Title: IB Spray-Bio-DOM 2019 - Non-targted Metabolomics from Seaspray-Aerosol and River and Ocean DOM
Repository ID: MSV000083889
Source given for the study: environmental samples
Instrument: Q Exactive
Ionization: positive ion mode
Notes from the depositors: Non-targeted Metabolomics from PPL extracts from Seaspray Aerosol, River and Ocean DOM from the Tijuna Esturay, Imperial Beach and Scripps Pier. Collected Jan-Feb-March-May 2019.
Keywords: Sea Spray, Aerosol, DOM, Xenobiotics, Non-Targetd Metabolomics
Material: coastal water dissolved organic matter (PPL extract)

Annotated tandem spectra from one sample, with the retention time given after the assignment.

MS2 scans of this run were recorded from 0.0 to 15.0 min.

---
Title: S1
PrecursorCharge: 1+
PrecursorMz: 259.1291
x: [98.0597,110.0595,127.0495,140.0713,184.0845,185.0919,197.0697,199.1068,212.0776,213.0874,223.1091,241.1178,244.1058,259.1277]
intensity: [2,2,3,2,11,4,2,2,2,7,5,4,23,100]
assignment: ["C5H8NO+","C6H8NO+","C5H7N2O2+","C7H10NO2+","C8H12N2O3+•","C8H13N2O3+ loss of C3H6O2",null,null,null,"C9H13N2O4+ loss of C2H6O",null,"C11H17N2O4+ loss of H2O","C10H16N2O5+•","C11H19N2O5+ (precursor)"]
Interpretation: Ion C11H19N2O5+, likely [M+H]+ of C11H18N2O5; structure open. Retention 67 s.

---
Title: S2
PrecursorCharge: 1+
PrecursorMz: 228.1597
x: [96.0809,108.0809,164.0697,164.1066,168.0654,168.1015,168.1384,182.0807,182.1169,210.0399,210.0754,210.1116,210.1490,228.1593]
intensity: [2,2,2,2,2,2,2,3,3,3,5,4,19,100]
assignment: ["C6H10N+","C7H10N+",null,"C10H14NO+ loss of C2H8O2",null,"C9H14NO2+ loss of C3H8O","C10H18NO+ loss of C2H4O2",null,"C10H16NO2+ loss of C2H6O",null,null,null,"C12H20NO2+ loss of H2O","C12H22NO3+ (precursor)"]
Interpretation: Ion formula C12H22NO3+; adduct and structure open. Retention 66 s.

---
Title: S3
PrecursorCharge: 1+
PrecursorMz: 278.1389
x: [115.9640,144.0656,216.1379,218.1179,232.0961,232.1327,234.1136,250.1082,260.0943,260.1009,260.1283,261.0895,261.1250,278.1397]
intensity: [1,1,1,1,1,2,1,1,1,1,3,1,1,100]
assignment: [null,"C6H10NO3+","C14H18NO+ loss of CH2O3","C13H16NO2+ loss of C2H4O2","C13H14NO3+ loss of C2H6O","C14H18NO2+ loss of CH2O2","C13H16NO3+ loss of C2H4O","C13H16NO4+ loss of C2H4",null,null,"C15H18NO3+ loss of H2O",null,null,"C15H20NO4+ (precursor)"]
Interpretation: Ion formula C15H20NO4+; adduct and structure open. Retention 64 s.

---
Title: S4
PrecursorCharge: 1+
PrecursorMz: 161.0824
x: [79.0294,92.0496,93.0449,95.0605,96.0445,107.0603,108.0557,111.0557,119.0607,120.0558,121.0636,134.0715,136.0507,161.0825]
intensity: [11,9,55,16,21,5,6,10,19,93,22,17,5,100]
assignment: ["C4H3N2+ loss of C4H6N2","C6H6N+ loss of C2H3N3","C5H5N2+ loss of C3H4N2","C5H7N2+ loss of C3H2N2",null,"C6H7N2+ loss of C2H2N2","C5H6N3+ loss of C3H3N",null,"C7H7N2+ loss of CH2N2","C6H6N3+ loss of C2H3N","C6H7N3+•","C7H8N3+ loss of HCN",null,"C8H9N4+ (precursor)"]
Interpretation: Ion formula C8H9N4+; adduct and structure open. Retention 14 s.

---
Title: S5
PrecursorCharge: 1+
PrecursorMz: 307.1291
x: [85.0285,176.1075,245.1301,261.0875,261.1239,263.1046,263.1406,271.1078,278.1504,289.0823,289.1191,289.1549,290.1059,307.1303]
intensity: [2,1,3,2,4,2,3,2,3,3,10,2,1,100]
assignment: ["C4H5O2+","C11H14NO+",null,"C13H13N2O4+ loss of C2H6O","C14H17N2O3+ loss of CH2O2",null,null,"C15H15N2O3+ loss of 2 H2O",null,null,"C15H17N2O4+ loss of H2O",null,null,"C15H19N2O5+ (precursor)"]
Interpretation: Ion formula C15H19N2O5+; adduct and structure open. Retention 60 s.

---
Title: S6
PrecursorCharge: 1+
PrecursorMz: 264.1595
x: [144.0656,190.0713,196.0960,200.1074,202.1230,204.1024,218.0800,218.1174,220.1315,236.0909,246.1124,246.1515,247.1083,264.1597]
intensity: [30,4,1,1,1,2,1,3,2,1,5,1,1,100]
assignment: ["C6H10NO3+",null,null,"C13H14NO+ loss of C2H8O2",null,"C12H14NO2+ loss of C3H8O",null,"C13H16NO2+ loss of C2H6O",null,null,null,null,null,"C15H22NO3+ (precursor)"]
Interpretation: Ion formula C15H22NO3+; adduct and structure open. Retention 71 s.

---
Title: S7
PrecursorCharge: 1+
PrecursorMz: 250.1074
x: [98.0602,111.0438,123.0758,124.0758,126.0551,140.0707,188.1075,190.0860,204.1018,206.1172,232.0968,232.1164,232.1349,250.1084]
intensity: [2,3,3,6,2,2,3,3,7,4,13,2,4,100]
assignment: ["C5H8NO+","C6H7O2+",null,"C7H10NO+","C6H8NO2+","C7H10NO2+","C12H14NO+ loss of CH2O3","C11H12NO2+ loss of C2H4O2","C12H14NO2+ loss of CH2O2","C12H16NO2+ loss of CO2","C13H14NO3+ loss of H2O",null,null,"C13H16NO4+ (precursor)"]
Interpretation: Ion formula C13H16NO4+; adduct and structure open. Retention 75 s.

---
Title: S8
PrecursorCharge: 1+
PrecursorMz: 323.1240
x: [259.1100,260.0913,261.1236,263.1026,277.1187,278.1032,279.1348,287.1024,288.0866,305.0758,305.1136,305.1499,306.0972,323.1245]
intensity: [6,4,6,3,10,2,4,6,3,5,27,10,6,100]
assignment: [null,"C14H14NO4+ loss of CH5NO2","C14H17N2O3+ loss of CH2O3","C13H15N2O4+ loss of C2H4O2","C14H17N2O4+ loss of CH2O2","C14H16NO5+ loss of CH3NO","C14H19N2O4+ loss of CO2","C15H15N2O4+ loss of 2 H2O","C15H14NO5+ loss of H2O + NH3",null,"C15H17N2O5+ loss of H2O",null,"C15H16NO6+ loss of NH3","C15H19N2O6+ (precursor)"]
Interpretation: Ion formula C15H19N2O6+; adduct and structure open. Retention 82 s.

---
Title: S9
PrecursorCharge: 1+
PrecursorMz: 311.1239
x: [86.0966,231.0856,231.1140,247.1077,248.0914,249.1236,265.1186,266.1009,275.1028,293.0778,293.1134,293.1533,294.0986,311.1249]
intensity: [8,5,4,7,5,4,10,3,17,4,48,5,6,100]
assignment: ["C5H12N+","C10H15O6+ loss of C4H4N2","C13H15N2O2+ loss of CH4O4","C13H15N2O3+ loss of CH2O2 + H2O","C13H14NO4+ loss of CH5NO2","C13H17N2O3+ loss of CH2O3","C13H17N2O4+ loss of CH2O2",null,"C14H15N2O4+ loss of 2 H2O",null,"C14H17N2O5+ loss of H2O",null,null,"C14H19N2O6+ (precursor)"]
Interpretation: Ion C14H19N2O6+, likely [M+H]+ of C14H18N2O6; structure open. Retention 73 s.

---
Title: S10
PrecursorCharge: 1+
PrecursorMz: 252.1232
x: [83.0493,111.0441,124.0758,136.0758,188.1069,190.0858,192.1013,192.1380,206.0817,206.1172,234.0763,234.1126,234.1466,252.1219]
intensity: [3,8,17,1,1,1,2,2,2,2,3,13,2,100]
assignment: ["C5H7O+","C6H7O2+","C7H10NO+","C8H10NO+","C12H14NO+ loss of CH2O2 + H2O","C11H12NO2+ loss of C2H6O2","C11H14NO2+ loss of C2H4O2",null,"C11H12NO3+ loss of C2H6O","C12H16NO2+ loss of CH2O2",null,"C13H16NO3+ loss of H2O",null,"C13H18NO4+ (precursor)"]
Interpretation: Ion formula C13H18NO4+; adduct and structure open. Retention 74 s.

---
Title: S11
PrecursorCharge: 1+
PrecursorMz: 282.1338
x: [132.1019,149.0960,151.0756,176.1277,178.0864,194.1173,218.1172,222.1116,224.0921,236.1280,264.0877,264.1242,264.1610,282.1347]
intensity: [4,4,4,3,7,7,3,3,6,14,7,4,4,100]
assignment: ["C6H14NO2+","C10H13O+","C9H11O2+",null,"C10H12NO2+","C11H16NO2+ loss of C3H4O3","C13H16NO2+ loss of CH2O2 + H2O",null,"C11H14NO4+ loss of C3H6O","C13H18NO3+ loss of CH2O2",null,"C14H18NO4+ loss of H2O",null,"C14H20NO5+ (precursor)"]
Interpretation: Ion C14H20NO5+, likely [M+H]+ of C14H19NO5; structure open. Retention 63 s.
Ranked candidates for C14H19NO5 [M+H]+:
- 0.26 CC(=O)CC(C)NC(Cc1ccc(O)c(O)c1)C(=O)O
- 0.74 other
